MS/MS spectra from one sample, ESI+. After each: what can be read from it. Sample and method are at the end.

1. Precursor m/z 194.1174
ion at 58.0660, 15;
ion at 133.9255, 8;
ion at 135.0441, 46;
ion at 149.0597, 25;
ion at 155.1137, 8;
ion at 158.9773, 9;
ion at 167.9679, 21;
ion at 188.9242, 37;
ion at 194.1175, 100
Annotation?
Composition C11H16NO2+; not identified further. (p = 0.99). Elutes at 12.5 min.
Structure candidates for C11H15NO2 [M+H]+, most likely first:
  3,4-Methylenedioxy-N-methylamphetamine (MDMA), CNC(C)Cc1ccc2c(c1)OCO2 (0.42)
  1,3-Benzodioxolylbutanamine, CCC(N)Cc1ccc2c(c1)OCO2 (0.07)
  Lobivine, CN(C)CCc1ccc2c(c1)OCO2 (0.06)
  3,4-Methylenedioxyphentermine, CC(C)(N)Cc1ccc2c(c1)OCO2 (0.04)
  none of these (0.41)
Assigned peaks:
  58.0660 C3H8N+
  135.0441 C8H7O2+ (C3H9N lost)
  149.0597 C9H9O2+ (C2H7N lost)
  194.1175 C11H16NO2+ precursor

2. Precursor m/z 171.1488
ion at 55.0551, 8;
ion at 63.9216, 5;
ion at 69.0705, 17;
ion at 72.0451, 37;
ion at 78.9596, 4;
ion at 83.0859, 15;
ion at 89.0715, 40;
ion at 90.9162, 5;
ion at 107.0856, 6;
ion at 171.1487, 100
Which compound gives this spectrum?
Ion C9H19N2O+, likely [M+H]+ of C9H18N2O; structure open. (p = 0.91). Elutes at 12.7 min.
Structure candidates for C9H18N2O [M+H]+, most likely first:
  3-Cyclohexyl-1,1-dimethylurea, CN(C)C(=O)NC1CCCCC1 (0.49)
  none of these (0.51)
Assigned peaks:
  55.0551 C4H7+
  69.0705 C5H9+
  72.0451 C3H6NO+ (C6H13N lost)
  83.0859 C6H11+ (C3H8N2O lost)
  89.0715 C3H9N2O+ (C6H10 lost)
  107.0856 C8H11+ (CH8N2O lost)
  171.1487 C9H19N2O+ precursor

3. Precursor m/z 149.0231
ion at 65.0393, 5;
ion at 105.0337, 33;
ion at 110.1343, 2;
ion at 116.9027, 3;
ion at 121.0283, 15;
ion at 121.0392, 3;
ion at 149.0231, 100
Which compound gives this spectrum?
Composition C8H5O3+; not identified further. (p = 1.00). Elutes at 14.7 min.
Assigned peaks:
  65.0393 C5H5+ (C3O3 lost)
  105.0337 C7H5O+ (CO2 lost)
  121.0283 C7H5O2+ (CO lost)
  149.0231 C8H5O3+ precursor

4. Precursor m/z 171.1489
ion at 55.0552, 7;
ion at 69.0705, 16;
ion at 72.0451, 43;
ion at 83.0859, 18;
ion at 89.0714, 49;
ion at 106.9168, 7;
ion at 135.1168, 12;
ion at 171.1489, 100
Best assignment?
Ion C9H19N2O+, likely [M+H]+ of C9H18N2O; structure open. (p = 0.91). Elutes at 9.1 min.
Structure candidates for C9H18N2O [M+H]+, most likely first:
  3-Cyclohexyl-1,1-dimethylurea, CN(C)C(=O)NC1CCCCC1 (0.49)
  none of these (0.51)
Assigned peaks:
  55.0552 C4H7+
  69.0705 C5H9+
  72.0451 C3H6NO+ (C6H13N lost)
  83.0859 C6H11+ (C3H8N2O lost)
  89.0714 C3H9N2O+ (C6H10 lost)
  171.1489 C9H19N2O+ precursor

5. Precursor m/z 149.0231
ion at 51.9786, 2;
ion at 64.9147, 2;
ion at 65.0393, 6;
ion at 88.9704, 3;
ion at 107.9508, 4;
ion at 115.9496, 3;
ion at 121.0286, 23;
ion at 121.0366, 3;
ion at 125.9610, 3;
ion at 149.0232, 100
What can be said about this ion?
Composition C8H5O3+; not identified further. (p = 1.00). Elutes at 2.5 min.
Assigned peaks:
  65.0393 C5H5+ (C3O3 lost)
  121.0286 C7H5O2+ (CO lost)
  149.0232 C8H5O3+ precursor

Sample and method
Instrument: Q Exactive
Run type: blank
Method: iterative inclusion list acquisition
Data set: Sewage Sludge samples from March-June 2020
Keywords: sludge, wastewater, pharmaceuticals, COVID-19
